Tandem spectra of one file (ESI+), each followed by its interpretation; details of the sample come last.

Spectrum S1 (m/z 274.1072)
1. Mz 274.1071 Int 27 "C15H16NO4+ precursor"
2. Mz 229.1050 Int 14
3. Mz 228.1017 Int 100 "C14H14NO2+"
4. Mz 211.0758 Int 6 "C14H11O2+"
5. Mz 201.0910 Int 20 "C13H13O2+"
6. Mz 137.0473 Int 14 "C7H7NO2+•"
7. Mz 136.0396 Int 8 "C7H6NO2+"
8. Mz 126.0555 Int 9 "C6H8NO2+"
9. Mz 110.0369 Int 6
Interpretation: C15H16NO4+; most likely C15H15NO4 as [M+H]+. No structure assigned. Class: Carboxylic acids and derivatives. (p = 0.97). Retention 203 s.

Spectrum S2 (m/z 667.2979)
1. Mz 667.3000 Int 10
2. Mz 636.2753 Int 17
3. Mz 635.2682 Int 34
4. Mz 622.0270 Int 24
5. Mz 511.2236 Int 17
6. Mz 510.2231 Int 56
7. Mz 494.1895 Int 11 "C23H30N2O10+•"
8. Mz 479.2000 Int 21
9. Mz 478.1972 Int 49 "C26H28N3O6+"
10. Mz 452.2180 Int 28 "C25H30N3O5+"
11. Mz 371.1586 Int 20
12. Mz 370.1539 Int 15 "C20H22N2O5+•"
13. Mz 369.1455 Int 36 "C20H21N2O5+"
14. Mz 365.1938 Int 9 "C15H29N2O8+"
15. Mz 339.1328 Int 37 "C16H21NO7+•"
16. Mz 338.1241 Int 53 "C16H20NO7+"
17. Mz 337.1184 Int 100 "C19H17N2O4+"
18. Mz 311.1380 Int 11 "C15H21NO6+•"
19. Mz 301.1802 Int 15 "C19H25O3+"
20. Mz 166.0866 Int 12 "C9H12NO2+"
21. Mz 145.0506 Int 10
22. Mz 127.0404 Int 13 "C6H7O3+"
Interpretation: C34H43N4O10+; most likely C34H42N4O10 as [M+H]+. No structure assigned. Class: Tetrapyrroles and derivatives. (p = 0.93). Retention 239 s.
Ranked candidates for C34H42N4O10 [M+H]+: 0.16 COC(=O)C1C(=O)c2c([nH]c(CC3NC(=O)C(C)=C3CCO)c2C)C1c1[nH]c(CC2NC(=O)C(C(O)CO)=C2C)c(C)c1CCC(=O)O (in silico); 0.84 none of these

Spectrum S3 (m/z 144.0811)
1. Mz 144.0805 Int 100 "C10H10N+ precursor"
2. Mz 142.0650 Int 25
3. Mz 129.0507 Int 4
4. Mz 128.0505 Int 7 "C9H6N+"
5. Mz 127.0546 Int 9 "C10H7+"
6. Mz 118.0644 Int 5
7. Mz 117.0594 Int 47
8. Mz 116.0596 Int 15
9. Mz 115.0547 Int 67 "C9H7+"
10. Mz 105.0456 Int 4
11. Mz 103.0553 Int 4 "C8H7+"
12. Mz 91.0554 Int 19 "C7H7+"
13. Mz 90.0480 Int 5
14. Mz 89.0403 Int 4
Interpretation: Composition C10H10N+; not identified further. Possibly formed in the source. (p = 0.95). Retention 241 s.

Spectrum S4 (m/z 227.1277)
1. Mz 191.1064 Int 17 "C12H15O2+"
2. Mz 167.1064 Int 12 "C10H15O2+ from *C1CCC(=O)C1CC=CCCO"
3. Mz 165.0904 Int 13
4. Mz 163.1120 Int 21 "C11H15O+"
5. Mz 150.1019 Int 9
6. Mz 149.0964 Int 100 "C10H13O+"
7. Mz 147.0807 Int 15 "C10H11O+"
8. Mz 145.1018 Int 37 "C11H13+"
9. Mz 137.0961 Int 12 "C9H13O+"
10. Mz 131.0858 Int 97 "C10H11+"
11. Mz 129.0701 Int 15 "C10H9+"
12. Mz 121.1022 Int 23 "C9H13+"
13. Mz 121.0658 Int 21 "C8H9O+"
14. Mz 119.0863 Int 14 "C9H11+"
15. Mz 117.0707 Int 12 "C9H9+"
16. Mz 107.0867 Int 42 "C8H11+"
17. Mz 107.0500 Int 17 "C7H7O+"
18. Mz 105.0708 Int 29 "C8H9+"
19. Mz 105.0465 Int 9
20. Mz 93.0715 Int 21
21. Mz 91.0555 Int 20 "C7H7+"
22. Mz 79.0564 Int 18
Interpretation: Level 2: 12-hydroxyjasmonic acid | C12H18O4 | [M+H]+ | O=C(O)CC1CCC(=O)C1CC=CCCO Regioisomers cannot be ruled out by MS2. Class: Fatty Acyls. Retention 197 s.

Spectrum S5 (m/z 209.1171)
1. Mz 191.1106 Int 8
2. Mz 163.1116 Int 12 "C11H15O+"
3. Mz 149.0965 Int 66 "C10H13O+"
4. Mz 146.1041 Int 8
5. Mz 145.1013 Int 33 "C11H13+"
6. Mz 132.0891 Int 12
7. Mz 131.0851 Int 100 "C10H11+"
8. Mz 130.0775 Int 16 "C10H10+•"
9. Mz 129.0708 Int 12 "C10H9+"
10. Mz 125.0597 Int 11 "C7H9O2+"
11. Mz 121.1028 Int 20
12. Mz 121.0663 Int 25
13. Mz 117.0710 Int 11 "C9H9+"
14. Mz 116.0631 Int 15 "C9H8+•"
15. Mz 107.0863 Int 51 "C8H11+"
16. Mz 107.0494 Int 26 "C7H7O+"
17. Mz 105.0710 Int 42 "C8H9+"
18. Mz 105.0466 Int 31
19. Mz 95.0514 Int 17
20. Mz 93.0717 Int 28
21. Mz 91.0558 Int 54
22. Mz 79.0555 Int 26 "C6H7+"
Interpretation: Composition C12H17O3+; not identified further. (p = 1.00). Retention 195 s.

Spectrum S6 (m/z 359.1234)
1. Mz 328.1003 Int 17
2. Mz 327.0975 Int 100 "C17H15N2O5+"
3. Mz 310.0846 Int 4
4. Mz 309.0866 Int 30
5. Mz 300.1060 Int 13
6. Mz 299.1023 Int 70
7. Mz 291.0745 Int 6
8. Mz 283.0702 Int 9
9. Mz 282.0968 Int 5
10. Mz 281.0919 Int 26 "C16H13N2O3+"
11. Mz 265.0575 Int 6
12. Mz 263.0800 Int 8
13. Mz 255.0750 Int 5
14. Mz 251.0816 Int 21 "C15H11N2O2+"
15. Mz 237.0655 Int 5
16. Mz 235.0868 Int 5 "C15H11N2O+"
17. Mz 225.0655 Int 7
18. Mz 216.1025 Int 7 "C13H14NO2+"
19. Mz 213.0658 Int 8 "C12H9N2O2+"
20. Mz 195.0545 Int 8
21. Mz 144.0813 Int 17 "C10H10N+"
Interpretation: C18H19N2O6+; most likely C18H18N2O6 as [M+H]+. No structure assigned. (p = 0.97). Retention 241 s.

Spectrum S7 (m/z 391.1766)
1. Mz 245.0919 Int 24 "C13H13N2O3+"
2. Mz 217.0969 Int 7 "C12H13N2O2+"
3. Mz 215.0815 Int 4 "C12H11N2O2+"
4. Mz 188.0708 Int 10 "C11H10NO2+ from *C(Cc1c[nH]c2ccccc12)C(=O)O"
5. Mz 170.0602 Int 21 "C11H8NO+"
6. Mz 160.0950 Int 10
7. Mz 159.0919 Int 100 "C10H11N2+ tryptophan immonium"
8. Mz 144.0810 Int 19 "C10H10N+"
9. Mz 142.0655 Int 5 "C10H8N+"
10. Mz 132.0810 Int 28 "C9H10N+ from *Cc1c[nH]c2ccccc12"
11. Mz 130.0655 Int 29 "C9H8N+ indolylmethyl (quinolinium)"
Interpretation: H-trp-trp-oh, C22H22N4O3, [M+H]+, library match (level 2). SMILES NC(Cc1c[nH]c2ccccc12)C(=O)NC(Cc1c[nH]c2ccccc12)C(=O)O. Compound class: Carboxylic acids and derivatives. Retention 242 s.

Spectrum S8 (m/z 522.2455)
1. Mz 488.2367 Int 16
2. Mz 487.2237 Int 21
3. Mz 486.2232 Int 63 "C25H32N3O7+"
4. Mz 468.2110 Int 19 "C22H32N2O9+•"
5. Mz 440.2146 Int 15
6. Mz 439.2062 Int 17
7. Mz 438.2035 Int 43 "C24H28N3O5+"
8. Mz 344.1687 Int 21
9. Mz 343.1645 Int 84 "C16H25NO7+•"
10. Mz 325.1536 Int 20 "C16H23NO6+•"
11. Mz 295.1439 Int 34 "C18H19N2O2+"
12. Mz 282.1332 Int 20
13. Mz 265.1259 Int 16
14. Mz 264.1232 Int 100 "C14H18NO4+"
15. Mz 263.1377 Int 13
16. Mz 246.1121 Int 36
17. Mz 228.1031 Int 19 "C14H14NO2+"
18. Mz 216.1236 Int 33 "C10H18NO4+"
19. Mz 214.1265 Int 12
20. Mz 213.1231 Int 81 "C10H17N2O3+"
21. Mz 198.0931 Int 13
22. Mz 120.0813 Int 13 "C8H10N+"
Interpretation: C25H36N3O9+; most likely C25H35N3O9 as [M+H]+. No structure assigned. Class: Carboxylic acids and derivatives. (p = 0.91). Retention 206 s.
Ranked candidates for C25H35N3O9 [M+H]+: 0.14 O=C(CNC(Cc1ccccc1)C(=O)N1CCCC1C(=O)N1CCCC1C(=O)O)C(O)C(O)C(O)CO (in silico); 0.04 O=C(O)C1CCCN1C(=O)C1CCCN1C(=O)C(Cc1ccccc1)NCC1(O)OC(CO)C(O)C1O (in silico); 0.82 none of these

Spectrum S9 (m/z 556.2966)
1. Mz 326.1713 Int 7 "C15H24N3O5+"
2. Mz 298.1765 Int 4 "C14H24N3O4+"
3. Mz 245.1137 Int 8 "C10H17N2O5+"
4. Mz 228.1057 Int 4
5. Mz 227.1024 Int 27
6. Mz 214.1272 Int 12
7. Mz 213.1232 Int 100 "C10H17N2O3+"
8. Mz 209.0924 Int 16 "C10H13N2O3+"
9. Mz 116.0708 Int 6 "C5H10NO2+"
Interpretation: C25H42N5O9+; most likely C25H41N5O9 as [M+H]+. No structure assigned. (p = 0.98). Retention 185 s.
Ranked candidates for C25H41N5O9 [M+H]+: 0.21 CC(=O)NC(C(=O)NC(C(=O)NC(C(=O)N1CCCC1C(=O)N1CCCC1C(=O)O)C(C)C)C(C)O)C(C)O (in silico); 0.79 none of these

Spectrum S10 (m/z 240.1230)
1. Mz 240.1229 Int 24 "C12H18NO4+ precursor"
2. Mz 195.1212 Int 10
3. Mz 194.1176 Int 100 "C11H16NO2+"
4. Mz 179.0943 Int 5
5. Mz 152.0710 Int 40 "C8H10NO2+"
6. Mz 138.0553 Int 33 "C7H8NO2+"
7. Mz 126.0553 Int 18 "C6H8NO2+"
8. Mz 125.0587 Int 8
Interpretation: C12H18NO4+; most likely C12H17NO4 as [M+H]+. No structure assigned. Class: Carboxylic acids and derivatives. (p = 0.95). Retention 185 s.
Ranked candidates for C12H17NO4 [M+H]+: 0.14 Cc1c(O)c(=O)ccn1C(CC(C)C)C(=O)O; 0.10 Cc1cc(O)cc(=O)n1C(CC(C)C)C(=O)O; 0.04 CCC(C)C(C(=O)O)n1ccc(=O)c(O)c1C; 0.72 none of these

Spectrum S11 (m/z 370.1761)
1. Mz 370.1794 Int 8 "C20H24N3O4+ precursor"
2. Mz 368.2838 Int 8
3. Mz 368.1938 Int 21
4. Mz 323.2691 Int 14
5. Mz 225.1212 Int 8
6. Mz 224.1265 Int 11
7. Mz 223.0896 Int 8
8. Mz 177.1031 Int 25 "C10H13N2O+"
9. Mz 166.0849 Int 13
10. Mz 159.0955 Int 8
11. Mz 158.0937 Int 7 "C6H12N3O2+"
12. Mz 149.1403 Int 7
13. Mz 145.0284 Int 7 "C9H5O2+"
14. Mz 144.0787 Int 9
15. Mz 137.0971 Int 19 "C9H13O+"
16. Mz 135.0811 Int 12 "C9H11O+"
17. Mz 133.1019 Int 38 "C10H13+"
18. Mz 130.0693 Int 11
19. Mz 121.0851 Int 18
20. Mz 120.0815 Int 100 "C8H10N+"
21. Mz 115.0396 Int 8 "C5H7O3+"
22. Mz 84.0834 Int 7
Interpretation: Composition C20H24N3O4+; not identified further. (p = 0.94). Retention 238 s.

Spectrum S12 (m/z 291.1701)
1. Mz 289.1542 Int 14
2. Mz 246.1104 Int 21
3. Mz 217.1007 Int 13
4. Mz 216.1023 Int 100 "C13H14NO2+"
5. Mz 194.1184 Int 14 "C11H16NO2+"
6. Mz 187.0894 Int 19
7. Mz 186.0914 Int 35 "C12H12NO+"
8. Mz 175.0945 Int 11
9. Mz 174.0917 Int 21 "C11H12NO+"
10. Mz 172.1112 Int 12
11. Mz 171.0893 Int 19
12. Mz 170.0603 Int 20
13. Mz 160.0778 Int 12
14. Mz 159.0925 Int 62 "C10H11N2+"
15. Mz 146.0599 Int 18 "C9H8NO+"
16. Mz 144.0808 Int 44 "C10H10N+"
17. Mz 143.0709 Int 20 "C7H11O3+"
18. Mz 132.0810 Int 57 "C9H10N+"
19. Mz 130.0658 Int 26 "C9H8N+"
20. Mz 120.0817 Int 59 "C8H10N+"
21. Mz 91.0542 Int 11 "C7H7+"
22. Mz 70.0671 Int 26
Interpretation: C16H23N2O3+; most likely C16H22N2O3 as [M+H]+. No structure assigned. (p = 0.94). Retention 234 s.
Ranked candidates for C16H22N2O3 [M+H]+: 0.06 CC(C)OCCOC(=O)C(N)Cc1c[nH]c2ccccc12; 0.06 2-propoxyethyl (2S)-2-amino-3-(1H-indol-3-yl)propanoate, CCCOCCOC(=O)C(N)Cc1c[nH]c2ccccc12; 0.88 none of these

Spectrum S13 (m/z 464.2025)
1. Mz 464.1998 Int 13 "C22H30N3O8+ precursor"
2. Mz 428.1814 Int 14 "C22H26N3O6+"
3. Mz 321.1431 Int 24
4. Mz 315.1186 Int 21 "C13H19N2O7+"
5. Mz 304.1360 Int 23
6. Mz 303.1337 Int 100 "C16H19N2O4+"
7. Mz 297.1068 Int 12
8. Mz 286.1261 Int 17
9. Mz 285.1230 Int 78
10. Mz 276.1227 Int 33
11. Mz 259.1157 Int 13
12. Mz 258.1121 Int 54
13. Mz 249.0874 Int 13 "C12H13N2O4+"
14. Mz 240.1014 Int 55
15. Mz 210.0917 Int 25 "C14H12NO+"
16. Mz 171.0766 Int 36 "C7H11N2O3+"
17. Mz 170.0602 Int 33 "C11H8NO+"
18. Mz 159.0913 Int 17 "C10H11N2+"
19. Mz 144.0806 Int 43 "C10H10N+"
20. Mz 130.0657 Int 21 "C9H8N+"
21. Mz 125.0717 Int 15 "C6H9N2O+"
22. Mz 114.0556 Int 25 "C5H8NO2+"
Interpretation: C22H30N3O8+; most likely C22H29N3O8 as [M+H]+. No structure assigned. (p = 0.91). Retention 194 s.
Ranked candidates for C22H29N3O8 [M+H]+: 0.08 O=C(CNC(Cc1c[nH]c2ccccc12)C(=O)N1CCCC1C(=O)O)C(O)C(O)C(O)CO (in silico); 0.03 NC(Cc1cn(C2OC(CO)C(O)C(O)C2O)c2ccccc12)C(=O)N1CCCC1C(=O)O (in silico); 0.89 none of these

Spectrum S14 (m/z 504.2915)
1. Mz 504.2940 Int 5 "C23H42N3O9+ precursor"
2. Mz 486.2810 Int 6 "C23H40N3O8+"
3. Mz 469.2718 Int 10
4. Mz 468.2694 Int 30
5. Mz 450.2603 Int 7 "C23H36N3O6+"
6. Mz 421.2517 Int 8
7. Mz 420.2487 Int 28
8. Mz 355.1850 Int 9
9. Mz 342.2041 Int 11 "C16H28N3O5+"
10. Mz 309.1813 Int 8 "C16H25N2O4+"
11. Mz 279.1701 Int 6 "C15H23N2O3+"
12. Mz 261.1595 Int 7
13. Mz 248.1490 Int 17
14. Mz 245.1481 Int 11
15. Mz 233.1285 Int 6 "C13H17N2O2+"
16. Mz 231.1416 Int 12
17. Mz 230.1389 Int 100 "C11H20NO4+"
18. Mz 229.1549 Int 24 "C11H21N2O3+"
19. Mz 212.1275 Int 24
20. Mz 194.1166 Int 8
21. Mz 164.1069 Int 11 "C10H14NO+"
22. Mz 136.0753 Int 11 "C8H10NO+"
Interpretation: C23H42N3O9+; most likely C23H41N3O9 as [M+H]+. No structure assigned. Class: Carboxylic acids and derivatives. (p = 0.95). Retention 209 s.

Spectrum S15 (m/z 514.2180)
1. Mz 479.1825 Int 34 "C26H27N2O7+"
2. Mz 478.1972 Int 46 "C26H28N3O6+"
3. Mz 460.1860 Int 27 "C23H28N2O8+•"
4. Mz 430.1776 Int 27 "C25H24N3O4+"
5. Mz 335.1395 Int 73 "C20H19N2O3+"
6. Mz 304.1408 Int 21 "C13H22NO7+"
7. Mz 303.1336 Int 75
8. Mz 285.1241 Int 24 "C16H17N2O3+"
9. Mz 276.1228 Int 46
10. Mz 267.1127 Int 21 "C16H15N2O2+"
11. Mz 259.1151 Int 28
12. Mz 258.1116 Int 100 "C12H18O6+•"
13. Mz 241.1065 Int 28
14. Mz 240.1017 Int 100 "C15H14NO2+"
15. Mz 210.0908 Int 71
16. Mz 175.0876 Int 29 "C10H11N2O+"
17. Mz 170.0596 Int 32
18. Mz 159.0917 Int 37 "C10H11N2+"
19. Mz 156.0811 Int 25 "C11H10N+"
20. Mz 144.0800 Int 83
21. Mz 130.0656 Int 50 "C9H8N+"
22. Mz 120.0825 Int 23
Interpretation: C26H32N3O8+; most likely C26H31N3O8 as [M+H]+. No structure assigned. Class: Carboxylic acids and derivatives. (p = 0.96). Retention 224 s.

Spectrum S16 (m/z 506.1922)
1. Mz 479.1977 Int 5
2. Mz 478.1953 Int 17
3. Mz 461.1704 Int 11 "C26H25N2O6+"
4. Mz 434.1787 Int 7
5. Mz 433.1767 Int 17 "C25H25N2O5+"
6. Mz 424.2095 Int 12
7. Mz 316.1377 Int 24
8. Mz 315.1335 Int 100 "C14H21NO7+•"
9. Mz 298.1078 Int 20 "C17H16NO4+"
10. Mz 293.1138 Int 5 "C14H17N2O5+"
11. Mz 286.1068 Int 6
12. Mz 277.1177 Int 8
13. Mz 270.1321 Int 11
14. Mz 269.1281 Int 52
15. Mz 256.0971 Int 6 "C15H14NO3+"
16. Mz 255.1250 Int 7
17. Mz 254.1167 Int 27
18. Mz 252.1023 Int 12 "C16H14NO2+"
19. Mz 216.1219 Int 11
20. Mz 146.0595 Int 6
21. Mz 136.0763 Int 33 "C8H10NO+"
22. Mz 119.0729 Int 16 "C8H9N+•"
Interpretation: C27H28N3O7+; most likely C27H27N3O7 as [M+H]+. No structure assigned. Class: Carboxylic acids and derivatives. (p = 0.98). Retention 189 s.
Ranked candidates for C27H27N3O7 [M+H]+: 0.14 NC1Cc2ccc(O)c(c2)Oc2ccc(cc2)CC(C(=O)O)NC(=O)C(Cc2ccc(O)cc2)NC1=O (in silico); 0.03 NC1Cc2ccc(cc2)Oc2cc(ccc2O)CC(C(=O)O)N=C(O)C(Cc2ccc(O)cc2)N=C1O (in silico); 0.83 none of these

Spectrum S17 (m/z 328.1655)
1. Mz 309.1244 Int 21
2. Mz 299.1520 Int 91
3. Mz 298.1442 Int 14
4. Mz 254.1536 Int 16
5. Mz 216.1022 Int 27 "C13H14NO2+"
6. Mz 185.1054 Int 32
7. Mz 185.0881 Int 22
8. Mz 184.0742 Int 13
9. Mz 172.0778 Int 9
10. Mz 171.0768 Int 47 "C7H11N2O3+"
11. Mz 170.0594 Int 13
12. Mz 168.0817 Int 35 "C12H10N+"
13. Mz 166.0637 Int 9
14. Mz 159.0972 Int 12
15. Mz 158.0963 Int 100 "C11H12N+"
16. Mz 156.0827 Int 9
17. Mz 144.0811 Int 9 "C10H10N+"
18. Mz 143.0759 Int 10
19. Mz 130.0650 Int 10 "C9H8N+"
20. Mz 125.0714 Int 69 "C6H9N2O+"
21. Mz 120.0827 Int 12
22. Mz 114.0562 Int 13 "C5H8NO2+"
Interpretation: C18H22N3O3+; most likely C18H21N3O3 as [M+H]+. No structure assigned. Class: Harmala alkaloids. (p = 0.94). Retention 215 s.
Ranked candidates for C18H21N3O3 [M+H]+: 0.17 CC1NC(C(=O)N2CCCC2C(=O)O)Cc2c1[nH]c1ccccc21 (in silico); 0.83 none of these

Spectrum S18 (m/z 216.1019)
1. Mz 174.0903 Int 7
2. Mz 170.0620 Int 10
3. Mz 155.0600 Int 4
4. Mz 146.0606 Int 21 "C9H8NO+"
5. Mz 145.0848 Int 5
6. Mz 144.0795 Int 40
7. Mz 143.0735 Int 100 "C10H9N+•"
8. Mz 142.0657 Int 23 "C10H8N+"
9. Mz 130.0661 Int 24 "C9H8N+"
10. Mz 118.0668 Int 28
11. Mz 117.0615 Int 5
12. Mz 115.0541 Int 15 "C9H7+"
Interpretation: Composition C13H14NO2+; not identified further. Class: Indoles and derivatives. (p = 1.00). Retention 221 s.

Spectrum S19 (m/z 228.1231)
1. Mz 183.1212 Int 10
2. Mz 182.1181 Int 100 "C10H16NO2+"
3. Mz 167.0600 Int 5
4. Mz 164.1060 Int 6
5. Mz 153.0780 Int 5
6. Mz 140.1078 Int 15 "C8H14NO+"
7. Mz 140.0713 Int 36 "C7H10NO2+"
8. Mz 139.0592 Int 5
9. Mz 138.0558 Int 9 "C7H8NO2+"
10. Mz 127.0572 Int 5
11. Mz 126.0556 Int 70 "C6H8NO2+"
12. Mz 122.0972 Int 10 "C8H12N+"
13. Mz 122.0608 Int 9 "C7H8NO+"
14. Mz 115.0585 Int 5
15. Mz 114.0560 Int 91 "C5H8NO2+"
16. Mz 113.0483 Int 10
17. Mz 108.0455 Int 13 "C6H6NO+"
18. Mz 98.0615 Int 15
19. Mz 96.0827 Int 8
20. Mz 84.0454 Int 12 "C4H6NO+"
21. Mz 72.0464 Int 6
Interpretation: C11H18NO4+; most likely C11H17NO4 as [M+H]+. No structure assigned. Class: Carboxylic acids and derivatives. (p = 0.98). Retention 243 s.

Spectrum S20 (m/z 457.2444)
1. Mz 457.2470 Int 10 "C24H33N4O5+ precursor"
2. Mz 408.1890 Int 14
3. Mz 340.1254 Int 7
4. Mz 311.1779 Int 12
5. Mz 310.1764 Int 48 "C15H24N3O4+"
6. Mz 246.1319 Int 6
7. Mz 245.1283 Int 32 "C14H17N2O2+"
8. Mz 240.1349 Int 13 "C11H18N3O3+"
9. Mz 229.0959 Int 10 "C10H15NO5+•"
10. Mz 218.1354 Int 7
11. Mz 217.1335 Int 49 "C13H17N2O+"
12. Mz 214.1264 Int 11
13. Mz 213.1237 Int 100 "C10H17N2O3+"
14. Mz 195.1139 Int 13 "C10H15N2O2+"
15. Mz 192.0660 Int 7 "C10H10NO3+"
16. Mz 186.1112 Int 7
17. Mz 172.0719 Int 20 "C6H10N3O3+"
18. Mz 156.0801 Int 6
19. Mz 126.0559 Int 13 "C6H8NO2+"
20. Mz 120.0809 Int 54 "C8H10N+"
21. Mz 116.0725 Int 7
22. Mz 70.0671 Int 12
Interpretation: C24H33N4O5+; most likely C24H32N4O5 as [M+H]+. No structure assigned. Class: Polypeptides. (p = 0.96). Retention 194 s.
Ranked candidates for C24H32N4O5 [M+H]+: 0.22 NC(Cc1ccccc1)C(=O)N1CCCC1C(=O)N1CCCC1C(=O)N1CCCC1C(=O)O (in silico); 0.78 none of these

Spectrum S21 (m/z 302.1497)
1. Mz 285.1230 Int 5
2. Mz 170.0602 Int 17 "C11H8NO+"
3. Mz 160.0945 Int 10
4. Mz 159.0918 Int 100 "C10H11N2+"
5. Mz 144.0808 Int 9 "C10H10N+"
6. Mz 142.0652 Int 9
7. Mz 132.0810 Int 36 "C9H10N+"
8. Mz 130.0657 Int 13
9. Mz 116.0712 Int 7
10. Mz 114.0556 Int 8
Interpretation: Tentative: trp-pro (C16H19N3O3, [M+H]+), NC(Cc1c[nH]c2ccccc12)C(=O)N1CCCC1C(=O)O, or a close isomer. (Organic acids and derivatives / Carboxylic acids and derivatives). Retention 193 s.

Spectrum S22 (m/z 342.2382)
1. Mz 230.1576 Int 10
2. Mz 229.1547 Int 100 "C11H21N2O3+"
3. Mz 183.1494 Int 9 "C10H19N2O+"
4. Mz 86.0978 Int 7
5. Mz 70.0673 Int 15
Interpretation: Neutral formula C17H31N3O4 ([M+H]+); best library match diprotin A, SMILES C(=O)(O)C(NC(=O)C1CCCN1C(=O)C(N)C(C)CC)C(C)CC. Stereochemistry is not determined. Belongs to Organic acids and derivatives / Carboxylic acids and derivatives. Retention 208 s.

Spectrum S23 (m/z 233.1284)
1. Mz 216.1010 Int 12
2. Mz 174.0916 Int 29 "C11H12NO+"
3. Mz 172.1105 Int 5
4. Mz 170.0605 Int 16 "C11H8NO+"
5. Mz 160.0953 Int 8
6. Mz 160.0774 Int 5
7. Mz 159.0921 Int 82 "C10H11N2+ tryptophan immonium"
8. Mz 146.0600 Int 30 "C9H8NO+"
9. Mz 145.0824 Int 4
10. Mz 144.0801 Int 43
11. Mz 143.0730 Int 100 "C10H9N+•"
12. Mz 142.0647 Int 34 "C10H8N+"
13. Mz 133.0842 Int 8
14. Mz 132.0812 Int 90 "C9H10N+ from *Cc1c[nH]c2ccccc12"
15. Mz 131.0699 Int 5
16. Mz 130.0658 Int 49 "C9H8N+ indolylmethyl (quinolinium)"
17. Mz 118.0656 Int 21 "C8H8N+ from *c1c[nH]c2ccccc12"
18. Mz 117.0590 Int 11
19. Mz 115.0555 Int 8 "C9H7+"
Interpretation: C13H16N2O2, seen as [M+H]+. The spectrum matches Tryptophan ethyl ester, c1(CC(N)C(=O)OCC)c[nH]c2ccccc12 (MSI level 2). Stereochemistry is not determined. Belongs to Organic acids and derivatives > Carboxylic acids and derivatives. Retention 221 s.

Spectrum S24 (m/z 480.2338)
1. Mz 278.1213 Int 4
2. Mz 277.1181 Int 24 "C14H17N2O4+"
3. Mz 231.1127 Int 18 "C13H15N2O2+"
4. Mz 204.1232 Int 29 "C9H18NO4+"
5. Mz 186.1121 Int 7 "C9H16NO3+"
6. Mz 166.0865 Int 30 "C9H12NO2+"
7. Mz 159.1212 Int 11
8. Mz 158.1178 Int 100 "C8H16NO2+"
9. Mz 132.1021 Int 7 "C6H14NO2+"
10. Mz 120.0815 Int 16 "C8H10N+"
11. Mz 86.0980 Int 8
Interpretation: C23H34N3O8+; most likely C23H33N3O8 as [M+H]+. No structure assigned. (p = 0.96). Retention 201 s.

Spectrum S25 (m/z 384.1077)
1. Mz 384.1071 Int 28 "C20H18NO7+ precursor"
2. Mz 367.0814 Int 12 "C20H15O7+"
3. Mz 350.0726 Int 6
4. Mz 349.0718 Int 29 "C20H13O6+"
5. Mz 339.0966 Int 9
6. Mz 338.1024 Int 41 "C19H16NO5+"
7. Mz 324.0933 Int 9
8. Mz 323.0914 Int 47 "C19H15O5+"
9. Mz 322.0804 Int 22
10. Mz 321.0764 Int 100 "C19H13O5+"
11. Mz 320.0893 Int 8
12. Mz 311.0910 Int 22
13. Mz 309.0732 Int 7
14. Mz 308.0614 Int 8
15. Mz 307.0607 Int 31 "C18H11O5+"
16. Mz 305.0798 Int 14
17. Mz 297.0758 Int 13 "C17H13O5+"
18. Mz 295.0600 Int 27 "C17H11O5+"
19. Mz 293.0790 Int 9
20. Mz 283.0602 Int 20 "C16H11O5+"
21. Mz 271.0602 Int 7 "C15H11O5+"
22. Mz 120.0811 Int 24 "C8H10N+"
Interpretation: C20H18NO7+; most likely C20H17NO7 as [M+H]+. No structure assigned. (p = 0.93). Retention 239 s.
Ranked candidates for C20H17NO7 [M+H]+: 0.19 O=C(O)C1CCC(c2c(O)cc3oc(-c4ccc(O)cc4)cc(=O)c3c2O)N1 (in silico); 0.81 none of these

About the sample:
Source given for the study: food metagenome
Mass spectrometer: maXis
Run details: material: Miso_fermented_soybean_paste; extract: ethanol-water (19:1); food category: food_source_plant; setting: solid material, frozen; method: C18 reverse phase UHPLC, ESI positive, Bruker maXis impact HD
Dataset: GFOP - Food - Beverage - Data set 1
